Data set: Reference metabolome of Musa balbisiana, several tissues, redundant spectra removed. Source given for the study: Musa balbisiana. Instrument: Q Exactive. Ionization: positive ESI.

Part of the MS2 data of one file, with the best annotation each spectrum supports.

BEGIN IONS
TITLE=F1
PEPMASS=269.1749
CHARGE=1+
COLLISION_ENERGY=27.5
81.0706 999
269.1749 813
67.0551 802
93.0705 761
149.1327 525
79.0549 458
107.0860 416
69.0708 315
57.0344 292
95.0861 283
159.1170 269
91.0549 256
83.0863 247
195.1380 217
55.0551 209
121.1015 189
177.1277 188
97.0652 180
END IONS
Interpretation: The ion is C15H25O4+.
Fragment ions: 269.1749: precursor; 195.1380: C12H19O2+ (C3H6O2 lost); 177.1277: C12H17O+ (C3H8O3 lost); 159.1170: C12H15+ (C3H10O4 lost); 149.1327: C11H17+ (C4H8O4 lost); 121.1015: C9H13+ (C6H12O4 lost); 107.0860: C8H11+ (C7H14O4 lost); 97.0652: C6H9O+ (C9H16O3 lost); 95.0861: C7H11+ (C8H14O4 lost); 93.0705: C7H9+ (C8H16O4 lost); 91.0549: C7H7+ (C8H18O4 lost); 83.0863: C6H11+ (C9H14O4 lost); 81.0706: C6H9+ (C9H16O4 lost); 79.0549: C6H7+ (C9H18O4 lost); 69.0708: C5H9+; 67.0551: C5H7+; 57.0344: C3H5O+; 55.0551: C4H7+

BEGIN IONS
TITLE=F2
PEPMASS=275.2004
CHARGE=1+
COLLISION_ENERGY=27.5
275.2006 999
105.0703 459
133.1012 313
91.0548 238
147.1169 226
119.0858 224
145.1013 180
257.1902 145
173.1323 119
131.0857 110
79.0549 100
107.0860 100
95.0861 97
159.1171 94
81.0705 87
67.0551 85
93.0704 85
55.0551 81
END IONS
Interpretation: The ion is C18H27O2+.
Fragment ions: 275.2006: precursor; 257.1902: C18H25O+ (H2O lost); 173.1323: C13H17+ (C5H10O2 lost); 159.1171: C12H15+ (C6H12O2 lost); 147.1169: C11H15+ (C7H12O2 lost); 145.1013: C11H13+ (C7H14O2 lost); 133.1012: C10H13+ (C8H14O2 lost); 131.0857: C10H11+ (C8H16O2 lost); 119.0858: C9H11+ (C9H16O2 lost); 107.0860: C8H11+ (C10H16O2 lost); 105.0703: C8H9+ (C10H18O2 lost); 95.0861: C7H11+ (C11H16O2 lost); 93.0704: C7H9+ (C11H18O2 lost); 91.0548: C7H7+ (C11H20O2 lost); 81.0705: C6H9+ (C12H18O2 lost); 79.0549: C6H7+ (C12H20O2 lost); 67.0551: C5H7+; 55.0551: C4H7+

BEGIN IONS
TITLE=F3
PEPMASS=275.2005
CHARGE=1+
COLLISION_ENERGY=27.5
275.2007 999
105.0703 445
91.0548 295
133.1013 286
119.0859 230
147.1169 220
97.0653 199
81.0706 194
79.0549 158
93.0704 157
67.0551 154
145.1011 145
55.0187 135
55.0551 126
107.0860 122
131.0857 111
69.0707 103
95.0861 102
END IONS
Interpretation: The ion is C18H27O2+.
Fragment ions: 275.2007: precursor; 147.1169: C11H15+ (C7H12O2 lost); 145.1011: C11H13+ (C7H14O2 lost); 133.1013: C10H13+ (C8H14O2 lost); 131.0857: C10H11+ (C8H16O2 lost); 119.0859: C9H11+ (C9H16O2 lost); 107.0860: C8H11+ (C10H16O2 lost); 105.0703: C8H9+ (C10H18O2 lost); 97.0653: C6H9O+ (C12H18O lost); 95.0861: C7H11+ (C11H16O2 lost); 93.0704: C7H9+ (C11H18O2 lost); 91.0548: C7H7+ (C11H20O2 lost); 81.0706: C6H9+ (C12H18O2 lost); 79.0549: C6H7+ (C12H20O2 lost); 69.0707: C5H9+; 67.0551: C5H7+; 55.0551: C4H7+; 55.0187: C3H3O+

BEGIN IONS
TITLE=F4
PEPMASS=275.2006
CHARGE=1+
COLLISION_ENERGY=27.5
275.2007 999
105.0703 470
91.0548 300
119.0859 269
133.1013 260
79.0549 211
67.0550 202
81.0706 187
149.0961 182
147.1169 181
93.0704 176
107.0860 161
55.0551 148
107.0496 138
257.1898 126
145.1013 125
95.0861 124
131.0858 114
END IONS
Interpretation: The ion is C18H27O2+. Class: Fatty Acyls.
Fragment ions: 275.2007: precursor; 257.1898: C18H25O+ (H2O lost); 149.0961: C10H13O+ (C8H14O lost); 147.1169: C11H15+ (C7H12O2 lost); 145.1013: C11H13+ (C7H14O2 lost); 133.1013: C10H13+ (C8H14O2 lost); 131.0858: C10H11+ (C8H16O2 lost); 119.0859: C9H11+ (C9H16O2 lost); 107.0860: C8H11+ (C10H16O2 lost); 107.0496: C7H7O+ (C11H20O lost); 105.0703: C8H9+ (C10H18O2 lost); 95.0861: C7H11+ (C11H16O2 lost); 93.0704: C7H9+ (C11H18O2 lost); 91.0548: C7H7+ (C11H20O2 lost); 81.0706: C6H9+ (C12H18O2 lost); 79.0549: C6H7+ (C12H20O2 lost); 67.0550: C5H7+; 55.0551: C4H7+

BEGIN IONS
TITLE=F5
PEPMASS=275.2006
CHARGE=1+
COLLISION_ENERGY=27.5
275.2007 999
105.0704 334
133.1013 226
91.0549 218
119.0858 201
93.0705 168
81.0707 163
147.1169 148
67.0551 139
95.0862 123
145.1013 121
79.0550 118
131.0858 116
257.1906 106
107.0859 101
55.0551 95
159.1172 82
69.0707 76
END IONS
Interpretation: The ion is C18H27O2+. Class: Fatty Acyls.
Fragment ions: 275.2007: precursor; 257.1906: C18H25O+ (H2O lost); 159.1172: C12H15+ (C6H12O2 lost); 147.1169: C11H15+ (C7H12O2 lost); 145.1013: C11H13+ (C7H14O2 lost); 133.1013: C10H13+ (C8H14O2 lost); 131.0858: C10H11+ (C8H16O2 lost); 119.0858: C9H11+ (C9H16O2 lost); 107.0859: C8H11+ (C10H16O2 lost); 105.0704: C8H9+ (C10H18O2 lost); 95.0862: C7H11+ (C11H16O2 lost); 93.0705: C7H9+ (C11H18O2 lost); 91.0549: C7H7+ (C11H20O2 lost); 81.0707: C6H9+ (C12H18O2 lost); 79.0550: C6H7+ (C12H20O2 lost); 69.0707: C5H9+; 67.0551: C5H7+; 55.0551: C4H7+

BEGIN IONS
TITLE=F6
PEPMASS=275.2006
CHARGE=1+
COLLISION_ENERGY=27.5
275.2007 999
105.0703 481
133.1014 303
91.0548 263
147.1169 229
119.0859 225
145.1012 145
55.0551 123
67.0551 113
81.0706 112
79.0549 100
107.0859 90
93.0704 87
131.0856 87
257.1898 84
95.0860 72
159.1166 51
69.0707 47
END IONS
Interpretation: The ion is C18H27O2+.
Fragment ions: 275.2007: precursor; 257.1898: C18H25O+ (H2O lost); 159.1166: C12H15+ (C6H12O2 lost); 147.1169: C11H15+ (C7H12O2 lost); 145.1012: C11H13+ (C7H14O2 lost); 133.1014: C10H13+ (C8H14O2 lost); 131.0856: C10H11+ (C8H16O2 lost); 119.0859: C9H11+ (C9H16O2 lost); 107.0859: C8H11+ (C10H16O2 lost); 105.0703: C8H9+ (C10H18O2 lost); 95.0860: C7H11+ (C11H16O2 lost); 93.0704: C7H9+ (C11H18O2 lost); 91.0548: C7H7+ (C11H20O2 lost); 81.0706: C6H9+ (C12H18O2 lost); 79.0549: C6H7+ (C12H20O2 lost); 69.0707: C5H9+; 67.0551: C5H7+; 55.0551: C4H7+

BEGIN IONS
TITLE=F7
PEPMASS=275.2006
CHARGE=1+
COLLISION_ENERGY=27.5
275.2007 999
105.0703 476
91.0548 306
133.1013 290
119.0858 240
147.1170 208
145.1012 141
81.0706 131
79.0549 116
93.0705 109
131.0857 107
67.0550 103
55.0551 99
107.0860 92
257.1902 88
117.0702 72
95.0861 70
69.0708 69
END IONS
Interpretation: The ion is C18H27O2+. Class: Fatty Acyls.
Fragment ions: 275.2007: precursor; 257.1902: C18H25O+ (H2O lost); 147.1170: C11H15+ (C7H12O2 lost); 145.1012: C11H13+ (C7H14O2 lost); 133.1013: C10H13+ (C8H14O2 lost); 131.0857: C10H11+ (C8H16O2 lost); 119.0858: C9H11+ (C9H16O2 lost); 117.0702: C9H9+ (C9H18O2 lost); 107.0860: C8H11+ (C10H16O2 lost); 105.0703: C8H9+ (C10H18O2 lost); 95.0861: C7H11+ (C11H16O2 lost); 93.0705: C7H9+ (C11H18O2 lost); 91.0548: C7H7+ (C11H20O2 lost); 81.0706: C6H9+ (C12H18O2 lost); 79.0549: C6H7+ (C12H20O2 lost); 69.0708: C5H9+; 67.0550: C5H7+; 55.0551: C4H7+

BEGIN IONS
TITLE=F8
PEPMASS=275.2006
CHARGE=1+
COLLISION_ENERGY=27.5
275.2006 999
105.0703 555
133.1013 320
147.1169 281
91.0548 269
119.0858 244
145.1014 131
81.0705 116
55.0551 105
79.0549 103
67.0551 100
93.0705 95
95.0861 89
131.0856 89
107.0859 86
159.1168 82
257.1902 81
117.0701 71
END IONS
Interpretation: The ion is C18H27O2+. Class: Fatty Acyls.
Fragment ions: 275.2006: precursor; 257.1902: C18H25O+ (H2O lost); 159.1168: C12H15+ (C6H12O2 lost); 147.1169: C11H15+ (C7H12O2 lost); 145.1014: C11H13+ (C7H14O2 lost); 133.1013: C10H13+ (C8H14O2 lost); 131.0856: C10H11+ (C8H16O2 lost); 119.0858: C9H11+ (C9H16O2 lost); 117.0701: C9H9+ (C9H18O2 lost); 107.0859: C8H11+ (C10H16O2 lost); 105.0703: C8H9+ (C10H18O2 lost); 95.0861: C7H11+ (C11H16O2 lost); 93.0705: C7H9+ (C11H18O2 lost); 91.0548: C7H7+ (C11H20O2 lost); 81.0705: C6H9+ (C12H18O2 lost); 79.0549: C6H7+ (C12H20O2 lost); 67.0551: C5H7+; 55.0551: C4H7+

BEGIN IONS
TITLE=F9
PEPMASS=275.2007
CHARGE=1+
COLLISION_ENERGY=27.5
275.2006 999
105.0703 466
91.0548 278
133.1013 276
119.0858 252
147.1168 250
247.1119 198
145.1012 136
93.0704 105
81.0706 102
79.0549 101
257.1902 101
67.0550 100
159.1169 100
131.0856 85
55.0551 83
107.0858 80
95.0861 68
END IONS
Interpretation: The ion is C18H27O2+. Class: Fatty Acyls.
Fragment ions: 275.2006: precursor; 257.1902: C18H25O+ (H2O lost); 159.1169: C12H15+ (C6H12O2 lost); 147.1168: C11H15+ (C7H12O2 lost); 145.1012: C11H13+ (C7H14O2 lost); 133.1013: C10H13+ (C8H14O2 lost); 131.0856: C10H11+ (C8H16O2 lost); 119.0858: C9H11+ (C9H16O2 lost); 107.0858: C8H11+ (C10H16O2 lost); 105.0703: C8H9+ (C10H18O2 lost); 95.0861: C7H11+ (C11H16O2 lost); 93.0704: C7H9+ (C11H18O2 lost); 91.0548: C7H7+ (C11H20O2 lost); 81.0706: C6H9+ (C12H18O2 lost); 79.0549: C6H7+ (C12H20O2 lost); 67.0550: C5H7+; 55.0551: C4H7+

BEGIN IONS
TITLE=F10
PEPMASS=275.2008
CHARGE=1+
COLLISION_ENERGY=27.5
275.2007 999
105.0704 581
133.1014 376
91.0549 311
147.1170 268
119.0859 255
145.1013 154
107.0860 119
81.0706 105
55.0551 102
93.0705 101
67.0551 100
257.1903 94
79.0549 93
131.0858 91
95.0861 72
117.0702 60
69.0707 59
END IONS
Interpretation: The ion is C18H27O2+. Class: Fatty Acyls.
Fragment ions: 275.2007: precursor; 257.1903: C18H25O+ (H2O lost); 147.1170: C11H15+ (C7H12O2 lost); 145.1013: C11H13+ (C7H14O2 lost); 133.1014: C10H13+ (C8H14O2 lost); 131.0858: C10H11+ (C8H16O2 lost); 119.0859: C9H11+ (C9H16O2 lost); 117.0702: C9H9+ (C9H18O2 lost); 107.0860: C8H11+ (C10H16O2 lost); 105.0704: C8H9+ (C10H18O2 lost); 95.0861: C7H11+ (C11H16O2 lost); 93.0705: C7H9+ (C11H18O2 lost); 91.0549: C7H7+ (C11H20O2 lost); 81.0706: C6H9+ (C12H18O2 lost); 79.0549: C6H7+ (C12H20O2 lost); 69.0707: C5H9+; 67.0551: C5H7+; 55.0551: C4H7+

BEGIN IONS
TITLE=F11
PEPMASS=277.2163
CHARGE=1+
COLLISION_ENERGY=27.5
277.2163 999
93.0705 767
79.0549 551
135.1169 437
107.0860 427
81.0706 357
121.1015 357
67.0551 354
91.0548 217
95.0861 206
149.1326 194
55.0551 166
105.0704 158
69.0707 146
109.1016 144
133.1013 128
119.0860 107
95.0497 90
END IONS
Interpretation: The ion is C18H29O2+.
Fragment ions: 277.2163: precursor; 149.1326: C11H17+ (C7H12O2 lost); 135.1169: C10H15+ (C8H14O2 lost); 133.1013: C10H13+ (C8H16O2 lost); 121.1015: C9H13+ (C9H16O2 lost); 119.0860: C9H11+ (C9H18O2 lost); 109.1016: C8H13+ (C10H16O2 lost); 107.0860: C8H11+ (C10H18O2 lost); 105.0704: C8H9+ (C10H20O2 lost); 95.0861: C7H11+ (C11H18O2 lost); 95.0497: C6H7O+ (C12H22O lost); 93.0705: C7H9+ (C11H20O2 lost); 91.0548: C7H7+ (C11H22O2 lost); 81.0706: C6H9+ (C12H20O2 lost); 79.0549: C6H7+ (C12H22O2 lost); 69.0707: C5H9+; 67.0551: C5H7+; 55.0551: C4H7+

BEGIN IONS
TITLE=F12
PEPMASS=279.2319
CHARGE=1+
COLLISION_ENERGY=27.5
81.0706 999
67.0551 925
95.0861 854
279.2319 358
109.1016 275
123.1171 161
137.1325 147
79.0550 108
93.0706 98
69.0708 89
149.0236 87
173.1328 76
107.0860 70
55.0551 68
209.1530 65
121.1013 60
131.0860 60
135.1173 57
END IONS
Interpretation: The ion is C18H31O2+.
Fragment ions: 279.2319: precursor; 137.1325: C10H17+ (C8H14O2 lost); 135.1173: C10H15+ (C8H16O2 lost); 131.0860: C10H11+ (C8H20O2 lost); 123.1171: C9H15+ (C9H16O2 lost); 121.1013: C9H13+ (C9H18O2 lost); 109.1016: C8H13+ (C10H18O2 lost); 107.0860: C8H11+ (C10H20O2 lost); 95.0861: C7H11+ (C11H20O2 lost); 93.0706: C7H9+ (C11H22O2 lost); 81.0706: C6H9+ (C12H22O2 lost); 79.0550: C6H7+; 69.0708: C5H9+; 67.0551: C5H7+; 55.0551: C4H7+

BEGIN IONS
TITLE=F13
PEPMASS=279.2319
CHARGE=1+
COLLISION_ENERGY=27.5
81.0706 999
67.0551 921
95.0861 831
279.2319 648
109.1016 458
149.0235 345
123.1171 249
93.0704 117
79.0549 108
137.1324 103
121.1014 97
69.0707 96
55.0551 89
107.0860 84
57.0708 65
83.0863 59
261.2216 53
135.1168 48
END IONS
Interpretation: The ion is C18H31O2+. Class: Fatty Acyls.
Fragment ions: 279.2319: precursor; 261.2216: C18H29O+ (H2O lost); 137.1324: C10H17+ (C8H14O2 lost); 135.1168: C10H15+ (C8H16O2 lost); 123.1171: C9H15+ (C9H16O2 lost); 121.1014: C9H13+ (C9H18O2 lost); 109.1016: C8H13+ (C10H18O2 lost); 107.0860: C8H11+ (C10H20O2 lost); 95.0861: C7H11+ (C11H20O2 lost); 93.0704: C7H9+ (C11H22O2 lost); 83.0863: C6H11+ (C12H20O2 lost); 81.0706: C6H9+ (C12H22O2 lost); 79.0549: C6H7+; 69.0707: C5H9+; 67.0551: C5H7+; 57.0708: C4H9+; 55.0551: C4H7+

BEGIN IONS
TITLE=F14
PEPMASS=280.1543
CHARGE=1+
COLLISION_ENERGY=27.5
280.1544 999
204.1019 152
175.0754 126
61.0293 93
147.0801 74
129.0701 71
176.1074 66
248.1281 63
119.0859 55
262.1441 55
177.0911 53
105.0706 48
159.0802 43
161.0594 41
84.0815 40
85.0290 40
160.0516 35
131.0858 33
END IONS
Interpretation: The ion is C15H22NO4+.
Fragment ions: 280.1544: precursor; 262.1441: C15H20NO3+ (H2O lost); 248.1281: C14H18NO3+ (CH4O lost); 204.1019: C12H14NO2+ (C3H8O2 lost); 177.0911: C11H13O2+ (C4H9NO2 lost); 176.1074: C11H14NO+ (C4H8O3 lost); 175.0754: C11H11O2+ (C4H11NO2 lost); 161.0594: C10H9O2+ (C5H13NO2 lost); 160.0516: C10H8O2+•; 159.0802: C11H11O+ (C4H11NO3 lost); 147.0801: C10H11O+ (C5H11NO3 lost); 131.0858: C10H11+ (C5H11NO4 lost); 129.0701: C10H9+ (C5H13NO4 lost); 119.0859: C9H11+ (C6H11NO4 lost); 105.0706: C8H9+ (C7H13NO4 lost); 85.0290: C4H5O2+ (C11H17NO2 lost); 84.0815: C5H10N+ (C10H12O4 lost); 61.0293: C2H5O2+

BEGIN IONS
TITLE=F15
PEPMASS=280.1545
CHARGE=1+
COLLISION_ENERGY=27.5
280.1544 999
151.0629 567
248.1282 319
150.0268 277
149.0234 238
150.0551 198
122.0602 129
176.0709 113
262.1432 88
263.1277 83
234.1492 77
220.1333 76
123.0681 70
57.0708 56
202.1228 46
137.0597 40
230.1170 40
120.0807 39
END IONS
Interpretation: The ion is C15H22NO4+.
Fragment ions: 280.1544: precursor; 263.1277: C15H19O4+ (NH3 lost); 248.1282: C14H18NO3+ (CH4O lost); 234.1492: C14H20NO2+ (CH2O2 lost); 220.1333: C13H18NO2+ (C2H4O2 lost); 202.1228: C13H16NO+ (C2H6O3 lost); 176.0709: C10H10NO2+ (C5H12O2 lost); 151.0629: C8H9NO2+•; 150.0551: C8H8NO2+ (C7H14O2 lost); 149.0234: C8H5O3+ (C7H17NO lost); 137.0597: C8H9O2+ (C7H13NO2 lost); 123.0681: C7H9NO+•; 122.0602: C7H8NO+ (C8H14O3 lost); 120.0807: C8H10N+ (C7H12O4 lost); 57.0708: C4H9+

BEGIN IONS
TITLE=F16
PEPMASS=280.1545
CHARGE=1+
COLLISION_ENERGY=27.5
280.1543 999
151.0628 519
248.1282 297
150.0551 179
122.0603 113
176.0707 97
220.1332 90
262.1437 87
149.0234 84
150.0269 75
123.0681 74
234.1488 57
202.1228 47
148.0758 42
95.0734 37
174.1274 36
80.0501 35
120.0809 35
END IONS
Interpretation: The ion is C15H22NO4+.
Fragment ions: 280.1543: precursor; 262.1437: C15H20NO3+ (H2O lost); 248.1282: C14H18NO3+ (CH4O lost); 234.1488: C14H20NO2+ (CH2O2 lost); 220.1332: C13H18NO2+ (C2H4O2 lost); 202.1228: C13H16NO+ (C2H6O3 lost); 176.0707: C10H10NO2+ (C5H12O2 lost); 174.1274: C12H16N+ (C3H6O4 lost); 151.0628: C8H9NO2+•; 150.0551: C8H8NO2+ (C7H14O2 lost); 149.0234: C8H5O3+ (C7H17NO lost); 148.0758: C9H10NO+ (C6H12O3 lost); 123.0681: C7H9NO+•; 122.0603: C7H8NO+ (C8H14O3 lost); 120.0809: C8H10N+ (C7H12O4 lost); 80.0501: C5H6N+

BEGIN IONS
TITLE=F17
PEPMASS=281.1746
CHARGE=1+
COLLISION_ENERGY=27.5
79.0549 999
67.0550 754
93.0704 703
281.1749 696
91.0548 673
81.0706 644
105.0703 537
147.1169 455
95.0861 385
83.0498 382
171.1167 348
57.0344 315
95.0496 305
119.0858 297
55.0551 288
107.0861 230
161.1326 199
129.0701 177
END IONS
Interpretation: The ion is C16H25O4+.
Fragment ions: 281.1749: precursor; 171.1167: C13H15+ (C3H10O4 lost); 161.1326: C12H17+ (C4H8O4 lost); 147.1169: C11H15+ (C5H10O4 lost); 129.0701: C10H9+ (C6H16O4 lost); 119.0858: C9H11+ (C7H14O4 lost); 107.0861: C8H11+ (C8H14O4 lost); 105.0703: C8H9+ (C8H16O4 lost); 95.0861: C7H11+ (C9H14O4 lost); 95.0496: C6H7O+ (C10H18O3 lost); 93.0704: C7H9+ (C9H16O4 lost); 91.0548: C7H7+ (C9H18O4 lost); 83.0498: C5H7O+ (C11H18O3 lost); 81.0706: C6H9+; 79.0549: C6H7+; 67.0550: C5H7+; 57.0344: C3H5O+; 55.0551: C4H7+

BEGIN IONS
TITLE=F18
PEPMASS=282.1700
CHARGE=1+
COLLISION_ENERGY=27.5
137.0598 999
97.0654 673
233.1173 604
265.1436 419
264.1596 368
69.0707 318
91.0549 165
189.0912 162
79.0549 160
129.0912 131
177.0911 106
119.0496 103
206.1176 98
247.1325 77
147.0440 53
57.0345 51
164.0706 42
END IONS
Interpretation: The ion is C15H24NO4+.
Fragment ions: 265.1436: C15H21O4+ (NH3 lost); 264.1596: C15H22NO3+ (H2O lost); 247.1325: C15H19O3+ (H2O + NH3 lost); 233.1173: C14H17O3+ (CH7NO lost); 206.1176: C12H16NO2+ (C3H8O2 lost); 189.0912: C12H13O2+ (C3H11NO2 lost); 177.0911: C11H13O2+ (C4H11NO2 lost); 164.0706: C9H10NO2+ (C6H14O2 lost); 147.0440: C9H7O2+ (C6H17NO2 lost); 137.0598: C8H9O2+ (C7H15NO2 lost); 129.0912: C7H13O2+ (C8H11NO2 lost); 119.0496: C8H7O+ (C7H17NO3 lost); 97.0654: C6H9O+ (C9H15NO3 lost); 91.0549: C7H7+ (C8H17NO4 lost); 79.0549: C6H7+; 69.0707: C5H9+; 57.0345: C3H5O+

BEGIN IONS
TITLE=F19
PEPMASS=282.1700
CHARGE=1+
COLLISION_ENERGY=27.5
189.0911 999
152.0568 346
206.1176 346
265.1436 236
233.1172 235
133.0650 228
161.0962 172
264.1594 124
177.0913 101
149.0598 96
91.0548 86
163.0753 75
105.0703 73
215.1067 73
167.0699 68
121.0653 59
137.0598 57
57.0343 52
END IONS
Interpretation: The ion is C15H24NO4+.
Fragment ions: 265.1436: C15H21O4+ (NH3 lost); 264.1594: C15H22NO3+ (H2O lost); 233.1172: C14H17O3+ (CH7NO lost); 215.1067: C14H15O2+ (CH9NO2 lost); 206.1176: C12H16NO2+ (C3H8O2 lost); 189.0911: C12H13O2+ (C3H11NO2 lost); 177.0913: C11H13O2+ (C4H11NO2 lost); 167.0699: C9H11O3+ (C6H13NO lost); 163.0753: C10H11O2+ (C5H13NO2 lost); 161.0962: C11H13O+ (C4H11NO3 lost); 149.0598: C9H9O2+ (C6H15NO2 lost); 137.0598: C8H9O2+ (C7H15NO2 lost); 133.0650: C9H9O+ (C6H15NO3 lost); 121.0653: C8H9O+ (C7H15NO3 lost); 105.0703: C8H9+ (C7H15NO4 lost); 91.0548: C7H7+ (C8H17NO4 lost); 57.0343: C3H5O+

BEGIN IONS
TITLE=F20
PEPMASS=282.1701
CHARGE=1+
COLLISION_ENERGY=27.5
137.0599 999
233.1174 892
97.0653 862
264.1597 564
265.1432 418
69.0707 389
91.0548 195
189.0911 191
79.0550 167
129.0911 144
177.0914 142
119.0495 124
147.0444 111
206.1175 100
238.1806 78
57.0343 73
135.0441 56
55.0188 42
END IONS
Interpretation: The ion is C15H24NO4+.
Fragment ions: 265.1432: C15H21O4+ (NH3 lost); 264.1597: C15H22NO3+ (H2O lost); 238.1806: C14H24NO2+ (CO2 lost); 233.1174: C14H17O3+ (CH7NO lost); 206.1175: C12H16NO2+ (C3H8O2 lost); 189.0911: C12H13O2+ (C3H11NO2 lost); 177.0914: C11H13O2+ (C4H11NO2 lost); 147.0444: C9H7O2+ (C6H17NO2 lost); 137.0599: C8H9O2+ (C7H15NO2 lost); 135.0441: C8H7O2+ (C7H17NO2 lost); 129.0911: C7H13O2+ (C8H11NO2 lost); 119.0495: C8H7O+ (C7H17NO3 lost); 97.0653: C6H9O+ (C9H15NO3 lost); 91.0548: C7H7+ (C8H17NO4 lost); 79.0550: C6H7+; 69.0707: C5H9+; 57.0343: C3H5O+; 55.0188: C3H3O+

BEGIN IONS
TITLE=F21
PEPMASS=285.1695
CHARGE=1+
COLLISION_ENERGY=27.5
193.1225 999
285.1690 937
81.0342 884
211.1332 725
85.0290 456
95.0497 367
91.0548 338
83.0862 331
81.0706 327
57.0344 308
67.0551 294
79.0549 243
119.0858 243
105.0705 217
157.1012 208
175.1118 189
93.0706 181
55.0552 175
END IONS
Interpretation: C15H25O5+; most likely C15H24O5 as [M+H]+. No structure assigned.
Chance of each structure for C15H24O5 [M+H]+: O=C(CCCCCCCc1ccco1)OCC(O)CO (in silico) 11%; CCC=CCC1C(=O)CCC1CC(=O)OCC(O)CO 10%; other 79%
Fragment ions: 285.1690: precursor; 211.1332: C12H19O3+ (C3H6O2 lost); 193.1225: C12H17O2+ (C3H8O3 lost); 175.1118: C12H15O+ (C3H10O4 lost); 157.1012: C12H13+ (C3H12O5 lost); 119.0858: C9H11+ (C6H14O5 lost); 105.0705: C8H9+ (C7H16O5 lost); 95.0497: C6H7O+ (C9H18O4 lost); 93.0706: C7H9+ (C8H16O5 lost); 91.0548: C7H7+ (C8H18O5 lost); 85.0290: C4H5O2+; 83.0862: C6H11+; 81.0706: C6H9+; 81.0342: C5H5O+; 79.0549: C6H7+; 67.0551: C5H7+; 57.0344: C3H5O+; 55.0552: C4H7+

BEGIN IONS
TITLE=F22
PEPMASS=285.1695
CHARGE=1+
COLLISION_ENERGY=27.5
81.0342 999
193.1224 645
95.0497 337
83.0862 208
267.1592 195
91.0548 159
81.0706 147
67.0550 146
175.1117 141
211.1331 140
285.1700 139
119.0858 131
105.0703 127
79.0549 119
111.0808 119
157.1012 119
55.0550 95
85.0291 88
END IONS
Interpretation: C15H25O5+; most likely C15H24O5 as [M+H]+. No structure assigned.
Chance of each structure for C15H24O5 [M+H]+: O=C(CCCCCCCc1ccco1)OCC(O)CO (in silico) 11%; CCC=CCC1C(=O)CCC1CC(=O)OCC(O)CO 10%; other 79%
Fragment ions: 285.1700: precursor; 267.1592: C15H23O4+ (H2O lost); 211.1331: C12H19O3+ (C3H6O2 lost); 193.1224: C12H17O2+ (C3H8O3 lost); 175.1117: C12H15O+ (C3H10O4 lost); 157.1012: C12H13+ (C3H12O5 lost); 119.0858: C9H11+ (C6H14O5 lost); 111.0808: C7H11O+ (C8H14O4 lost); 105.0703: C8H9+ (C7H16O5 lost); 95.0497: C6H7O+ (C9H18O4 lost); 91.0548: C7H7+ (C8H18O5 lost); 85.0291: C4H5O2+; 83.0862: C6H11+; 81.0706: C6H9+; 81.0342: C5H5O+; 79.0549: C6H7+; 67.0550: C5H7+; 55.0550: C4H7+

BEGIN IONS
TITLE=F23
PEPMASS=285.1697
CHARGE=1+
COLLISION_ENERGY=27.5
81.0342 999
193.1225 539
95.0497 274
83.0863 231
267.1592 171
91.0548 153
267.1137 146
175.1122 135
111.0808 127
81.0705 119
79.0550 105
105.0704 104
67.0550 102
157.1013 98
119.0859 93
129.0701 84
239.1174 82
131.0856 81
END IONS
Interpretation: C15H25O5+; most likely C15H24O5 as [M+H]+. No structure assigned.
Chance of each structure for C15H24O5 [M+H]+: O=C(CCCCCCCc1ccco1)OCC(O)CO (in silico) 11%; CCC=CCC1C(=O)CCC1CC(=O)OCC(O)CO 10%; other 79%
Fragment ions: 267.1592: C15H23O4+ (H2O lost); 193.1225: C12H17O2+ (C3H8O3 lost); 175.1122: C12H15O+ (C3H10O4 lost); 157.1013: C12H13+ (C3H12O5 lost); 131.0856: C10H11+ (C5H14O5 lost); 129.0701: C10H9+ (C5H16O5 lost); 119.0859: C9H11+ (C6H14O5 lost); 111.0808: C7H11O+ (C8H14O4 lost); 105.0704: C8H9+ (C7H16O5 lost); 95.0497: C6H7O+ (C9H18O4 lost); 91.0548: C7H7+ (C8H18O5 lost); 83.0863: C6H11+; 81.0705: C6H9+; 81.0342: C5H5O+; 79.0550: C6H7+; 67.0550: C5H7+

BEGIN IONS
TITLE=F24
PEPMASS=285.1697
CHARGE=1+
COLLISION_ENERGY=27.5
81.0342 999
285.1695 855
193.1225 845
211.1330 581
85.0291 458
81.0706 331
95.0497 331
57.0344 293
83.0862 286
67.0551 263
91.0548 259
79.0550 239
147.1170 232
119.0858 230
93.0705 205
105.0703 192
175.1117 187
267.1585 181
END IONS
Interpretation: C15H25O5+; most likely C15H24O5 as [M+H]+. No structure assigned. Class: Fatty Acyls.
Chance of each structure for C15H24O5 [M+H]+: O=C(CCCCCCCc1ccco1)OCC(O)CO (in silico) 11%; CCC=CCC1C(=O)CCC1CC(=O)OCC(O)CO 10%; other 79%
Fragment ions: 285.1695: precursor; 211.1330: C12H19O3+ (C3H6O2 lost); 193.1225: C12H17O2+ (C3H8O3 lost); 175.1117: C12H15O+ (C3H10O4 lost); 147.1170: C11H15+ (C4H10O5 lost); 119.0858: C9H11+ (C6H14O5 lost); 105.0703: C8H9+ (C7H16O5 lost); 95.0497: C6H7O+ (C9H18O4 lost); 93.0705: C7H9+ (C8H16O5 lost); 91.0548: C7H7+ (C8H18O5 lost); 85.0291: C4H5O2+; 83.0862: C6H11+; 81.0706: C6H9+; 81.0342: C5H5O+; 79.0550: C6H7+; 67.0551: C5H7+; 57.0344: C3H5O+

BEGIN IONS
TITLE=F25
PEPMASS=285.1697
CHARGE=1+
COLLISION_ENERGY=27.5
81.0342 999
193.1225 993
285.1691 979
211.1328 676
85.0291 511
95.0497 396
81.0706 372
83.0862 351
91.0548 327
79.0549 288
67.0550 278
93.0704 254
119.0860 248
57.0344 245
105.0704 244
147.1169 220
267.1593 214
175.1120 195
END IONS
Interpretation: C15H25O5+; most likely C15H24O5 as [M+H]+. No structure assigned. Class: Fatty Acyls.
Chance of each structure for C15H24O5 [M+H]+: O=C(CCCCCCCc1ccco1)OCC(O)CO (in silico) 11%; CCC=CCC1C(=O)CCC1CC(=O)OCC(O)CO 10%; other 79%
Fragment ions: 285.1691: precursor; 267.1593: C15H23O4+ (H2O lost); 211.1328: C12H19O3+ (C3H6O2 lost); 193.1225: C12H17O2+ (C3H8O3 lost); 175.1120: C12H15O+ (C3H10O4 lost); 147.1169: C11H15+ (C4H10O5 lost); 119.0860: C9H11+ (C6H14O5 lost); 105.0704: C8H9+ (C7H16O5 lost); 95.0497: C6H7O+ (C9H18O4 lost); 93.0704: C7H9+ (C8H16O5 lost); 91.0548: C7H7+ (C8H18O5 lost); 85.0291: C4H5O2+; 83.0862: C6H11+; 81.0706: C6H9+; 81.0342: C5H5O+; 79.0549: C6H7+; 67.0550: C5H7+; 57.0344: C3H5O+

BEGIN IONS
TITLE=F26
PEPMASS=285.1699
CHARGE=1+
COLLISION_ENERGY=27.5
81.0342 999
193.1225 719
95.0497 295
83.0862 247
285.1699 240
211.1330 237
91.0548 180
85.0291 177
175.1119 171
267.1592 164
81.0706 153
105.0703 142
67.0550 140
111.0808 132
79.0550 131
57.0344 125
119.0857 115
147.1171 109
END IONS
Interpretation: C15H25O5+; most likely C15H24O5 as [M+H]+. No structure assigned. Class: Fatty Acyls.
Chance of each structure for C15H24O5 [M+H]+: O=C(CCCCCCCc1ccco1)OCC(O)CO (in silico) 11%; CCC=CCC1C(=O)CCC1CC(=O)OCC(O)CO 10%; other 79%
Fragment ions: 285.1699: precursor; 267.1592: C15H23O4+ (H2O lost); 211.1330: C12H19O3+ (C3H6O2 lost); 193.1225: C12H17O2+ (C3H8O3 lost); 175.1119: C12H15O+ (C3H10O4 lost); 147.1171: C11H15+ (C4H10O5 lost); 119.0857: C9H11+ (C6H14O5 lost); 111.0808: C7H11O+ (C8H14O4 lost); 105.0703: C8H9+ (C7H16O5 lost); 95.0497: C6H7O+ (C9H18O4 lost); 91.0548: C7H7+ (C8H18O5 lost); 85.0291: C4H5O2+; 83.0862: C6H11+; 81.0706: C6H9+; 81.0342: C5H5O+; 79.0550: C6H7+; 67.0550: C5H7+; 57.0344: C3H5O+

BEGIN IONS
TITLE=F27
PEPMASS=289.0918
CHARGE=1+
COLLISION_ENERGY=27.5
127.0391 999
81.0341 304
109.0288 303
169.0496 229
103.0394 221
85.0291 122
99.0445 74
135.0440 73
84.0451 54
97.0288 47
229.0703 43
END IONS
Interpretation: The ion is C12H17O8+.
Fragment ions: 229.0703: C10H13O6+ (C2H4O2 lost); 169.0496: C8H9O4+ (C4H8O4 lost); 135.0440: C8H7O2+ (C4H10O6 lost); 127.0391: C6H7O3+ (C6H10O5 lost); 109.0288: C6H5O2+ (C6H12O6 lost); 103.0394: C4H7O3+ (C8H10O5 lost); 99.0445: C5H7O2+ (C7H10O6 lost); 97.0288: C5H5O2+ (C7H12O6 lost); 85.0291: C4H5O2+; 81.0341: C5H5O+

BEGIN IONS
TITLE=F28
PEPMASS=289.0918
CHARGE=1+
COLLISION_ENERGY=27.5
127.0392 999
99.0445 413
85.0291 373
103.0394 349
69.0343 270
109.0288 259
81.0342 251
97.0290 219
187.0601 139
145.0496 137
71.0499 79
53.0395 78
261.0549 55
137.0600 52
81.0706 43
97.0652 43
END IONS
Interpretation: The ion is C12H17O8+.
Fragment ions: 187.0601: C8H11O5+ (C4H6O3 lost); 145.0496: C6H9O4+ (C6H8O4 lost); 137.0600: C8H9O2+ (C4H8O6 lost); 127.0392: C6H7O3+ (C6H10O5 lost); 109.0288: C6H5O2+ (C6H12O6 lost); 103.0394: C4H7O3+ (C8H10O5 lost); 99.0445: C5H7O2+ (C7H10O6 lost); 97.0652: C6H9O+ (C6H8O7 lost); 97.0290: C5H5O2+ (C7H12O6 lost); 85.0291: C4H5O2+; 81.0706: C6H9+; 81.0342: C5H5O+; 71.0499: C4H7O+; 69.0343: C4H5O+; 53.0395: C4H5+

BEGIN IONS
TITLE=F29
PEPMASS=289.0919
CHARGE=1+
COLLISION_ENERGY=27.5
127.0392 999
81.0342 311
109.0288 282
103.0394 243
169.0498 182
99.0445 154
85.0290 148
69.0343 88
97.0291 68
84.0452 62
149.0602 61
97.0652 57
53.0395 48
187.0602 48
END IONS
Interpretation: The ion is C12H17O8+.
Fragment ions: 187.0602: C8H11O5+ (C4H6O3 lost); 169.0498: C8H9O4+ (C4H8O4 lost); 149.0602: C9H9O2+ (C3H8O6 lost); 127.0392: C6H7O3+ (C6H10O5 lost); 109.0288: C6H5O2+ (C6H12O6 lost); 103.0394: C4H7O3+ (C8H10O5 lost); 99.0445: C5H7O2+ (C7H10O6 lost); 97.0652: C6H9O+ (C6H8O7 lost); 97.0291: C5H5O2+ (C7H12O6 lost); 85.0290: C4H5O2+; 81.0342: C5H5O+; 69.0343: C4H5O+; 53.0395: C4H5+
